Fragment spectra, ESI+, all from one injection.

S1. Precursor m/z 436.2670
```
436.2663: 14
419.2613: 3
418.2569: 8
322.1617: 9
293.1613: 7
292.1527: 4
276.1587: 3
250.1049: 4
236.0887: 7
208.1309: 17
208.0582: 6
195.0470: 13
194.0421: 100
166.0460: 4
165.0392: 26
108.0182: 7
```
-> No confident match or formula. It comes off at 14.3 min.

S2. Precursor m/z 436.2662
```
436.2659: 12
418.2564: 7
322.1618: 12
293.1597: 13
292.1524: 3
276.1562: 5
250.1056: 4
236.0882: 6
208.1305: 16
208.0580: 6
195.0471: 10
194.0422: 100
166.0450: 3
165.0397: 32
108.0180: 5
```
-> Unassigned. It comes off at 14.3 min.

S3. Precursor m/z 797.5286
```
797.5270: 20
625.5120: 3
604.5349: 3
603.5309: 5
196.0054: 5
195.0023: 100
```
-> Ion C42H79NaO10P+, likely [M+Na]+ of C42H79O10P; structure open. Likely class: Glycerophospholipids. It comes off at 18.5 min.
Assigned peaks: 195.0023 C3H9NaO6P+; 797.5270 precursor

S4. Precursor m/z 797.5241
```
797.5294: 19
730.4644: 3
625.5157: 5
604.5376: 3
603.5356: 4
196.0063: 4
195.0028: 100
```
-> Ion C42H79NaO10P+, likely [M+Na]+ of C42H79O10P; structure open. It comes off at 19.3 min.
Assigned peaks: 195.0028 C3H9NaO6P+; 797.5294 precursor

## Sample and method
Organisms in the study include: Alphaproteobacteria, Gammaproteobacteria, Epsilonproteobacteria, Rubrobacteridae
Acquired on: maXis
Method: C18 reversed phase, positive ESI, maXis QToF
Extract: acetone extract of biomass
Material: bacterial cells
Dataset: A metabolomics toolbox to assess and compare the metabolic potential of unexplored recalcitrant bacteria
Keywords: recalcitrant bacteria, marine bacteria, soil bacteria, novel bacteria species
